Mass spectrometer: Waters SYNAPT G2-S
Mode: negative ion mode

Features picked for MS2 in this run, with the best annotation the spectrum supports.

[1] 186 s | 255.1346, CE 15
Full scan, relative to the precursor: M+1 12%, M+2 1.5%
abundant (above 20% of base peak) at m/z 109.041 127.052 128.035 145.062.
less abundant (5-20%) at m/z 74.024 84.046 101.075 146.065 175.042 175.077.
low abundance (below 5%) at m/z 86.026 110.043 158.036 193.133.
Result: Ion C12H19N2O4-, likely [M-H]- of C12H20N2O4; structure open. Likely class: Carboxylic acids and derivatives. Confidence 0.95.
Structure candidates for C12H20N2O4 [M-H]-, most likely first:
  5-amino-2-(hept-3-enoylamino)-5-oxopentanoic acid, CCCC=CCC(=O)NC(CCC(N)=O)C(=O)O (in silico) (0.14)
  N(2)-[(2E)-3-methylhex-2-enoyl]-glutamine, CCCC(C)=CC(=O)NC(CCC(N)=O)C(=O)O (0.11)
  something else (0.75)
Peak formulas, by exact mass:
  74.024: C2H4NO2-
  84.046: C4H6NO-
  86.026: C3H4NO2-
  109.041: C5H5N2O-
  127.052: C5H7N2O2-
  128.035: C5H6NO3-
  145.062: C5H9N2O3-
  175.077: C11H11O2- (CH8N2O2 lost)
  193.133: C11H17N2O- (CH2O3 lost)

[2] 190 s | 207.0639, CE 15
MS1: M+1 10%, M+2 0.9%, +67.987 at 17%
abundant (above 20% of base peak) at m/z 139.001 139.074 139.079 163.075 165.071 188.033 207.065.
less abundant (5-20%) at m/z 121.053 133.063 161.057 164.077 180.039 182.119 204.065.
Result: Composition C9H12NaO4-; not identified further. This ion alone may not settle the call. Confidence 0.98.
Peak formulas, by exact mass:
  133.063: C7H10NaO- (C2H2O3 lost)
  139.001: C4H4NaO4- (C5H8 lost)
  163.075: C8H12NaO2- (CO2 lost)
  207.065: C9H12NaO4- precursor

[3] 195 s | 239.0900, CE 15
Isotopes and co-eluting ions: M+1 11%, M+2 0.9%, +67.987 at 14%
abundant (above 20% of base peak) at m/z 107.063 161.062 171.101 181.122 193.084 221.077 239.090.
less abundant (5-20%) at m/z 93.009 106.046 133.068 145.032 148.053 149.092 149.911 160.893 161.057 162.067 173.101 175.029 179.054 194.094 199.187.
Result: Composition C10H16NaO5-; not identified further. This ion alone may not settle the call. Confidence 0.97.
Peak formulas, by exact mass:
  161.062: C10H9O2- (H7NaO3 lost)
  193.084: C9H14NaO3- (CH2O2 lost)
  239.090: C10H16NaO5- precursor

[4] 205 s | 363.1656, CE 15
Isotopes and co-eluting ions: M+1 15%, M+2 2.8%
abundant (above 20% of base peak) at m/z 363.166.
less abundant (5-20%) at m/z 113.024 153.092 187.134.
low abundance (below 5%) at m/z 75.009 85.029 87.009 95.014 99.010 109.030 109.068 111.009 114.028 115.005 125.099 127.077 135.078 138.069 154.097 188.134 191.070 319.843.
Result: Ion C16H27O9-, likely [M-H]- of C16H28O9; structure open. Confidence 0.93.
Peak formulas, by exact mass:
  75.009: C2H3O3-
  85.029: C4H5O2-
  87.009: C3H3O3-
  95.014: C5H3O2-
  109.030: C6H5O2-
  111.009: C5H3O3-
  113.024: C5H5O3-
  127.077: C7H11O2-
  153.092: C9H13O2-
  187.134: C10H19O3-
  191.070: C11H11O3-
  363.166: C16H27O9- precursor

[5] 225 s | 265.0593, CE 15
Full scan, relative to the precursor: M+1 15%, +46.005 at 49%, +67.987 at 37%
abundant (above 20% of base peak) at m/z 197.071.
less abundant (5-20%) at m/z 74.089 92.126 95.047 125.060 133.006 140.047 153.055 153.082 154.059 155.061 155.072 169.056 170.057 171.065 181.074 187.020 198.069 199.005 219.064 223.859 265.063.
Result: Ion C13H10N2NaO3-, likely [M+Na-2H]- of C13H12N2O3; structure open. This ion alone may not settle the call. Confidence 0.90.
Peak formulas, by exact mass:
  155.061: C10H7N2-
  181.074: C10H10N2Na- (C3O3 lost)

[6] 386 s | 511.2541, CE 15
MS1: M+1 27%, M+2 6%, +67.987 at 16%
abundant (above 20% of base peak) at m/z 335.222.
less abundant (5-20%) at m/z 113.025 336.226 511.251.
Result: Ion C26H39O10-, likely [M-H]- of C26H40O10; structure open. Confidence 0.98.
Peak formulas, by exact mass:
  113.025: C5H5O3-
  335.222: C20H31O4-
  511.251: C26H39O10- precursor

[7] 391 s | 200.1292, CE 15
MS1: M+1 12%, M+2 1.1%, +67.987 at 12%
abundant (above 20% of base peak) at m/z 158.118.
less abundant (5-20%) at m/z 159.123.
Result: Ion C10H18NO3-, likely [M-H]- of C10H19NO3; structure open. Confidence 0.99.
Structure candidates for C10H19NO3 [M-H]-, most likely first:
  N-Acetylaminooctanoic acid, CCCCCCC(NC(C)=O)C(=O)O (0.15)
  2-acetamido-6-methylheptanoic acid, CC(=O)NC(CCCC(C)C)C(=O)O (0.03)
  something else (0.82)
Peak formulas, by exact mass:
  158.118: C8H16NO2- (C2H2O lost)

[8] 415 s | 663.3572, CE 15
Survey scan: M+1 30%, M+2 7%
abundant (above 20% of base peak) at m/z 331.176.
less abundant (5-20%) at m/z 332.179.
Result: Composition C32H55O14-; not identified further. This ion alone may not settle the call. Confidence 0.91.
Peak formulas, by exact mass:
  331.176: C16H27O7-

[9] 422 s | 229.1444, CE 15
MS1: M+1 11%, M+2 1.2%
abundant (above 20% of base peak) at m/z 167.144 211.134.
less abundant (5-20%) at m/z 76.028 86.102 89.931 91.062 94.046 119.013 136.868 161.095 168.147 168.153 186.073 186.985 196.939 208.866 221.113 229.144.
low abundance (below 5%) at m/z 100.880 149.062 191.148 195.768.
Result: Ion C12H21O4-, likely [M-H]- of C12H22O4; structure open. Confidence 1.00.
Peak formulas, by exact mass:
  149.062: C9H9O2- (C3H12O2 lost)
  167.144: C11H19O- (CH2O3 lost)
  211.134: C12H19O3- (H2O lost)
  229.144: C12H21O4- precursor

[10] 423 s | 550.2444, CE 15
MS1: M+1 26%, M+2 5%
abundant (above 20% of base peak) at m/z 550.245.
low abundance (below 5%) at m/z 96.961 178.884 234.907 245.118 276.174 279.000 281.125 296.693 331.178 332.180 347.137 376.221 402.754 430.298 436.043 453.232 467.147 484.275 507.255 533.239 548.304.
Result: Ion C26H41NNaO8S-, likely [M+Na-2H]- of C26H43NO8S; structure open. This ion alone may not settle the call. Confidence 0.93.
Peak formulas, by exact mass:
  96.961: HO4S-
  281.125: C11H21O8-
  331.178: C16H27O7-
  550.245: C26H41NNaO8S- precursor
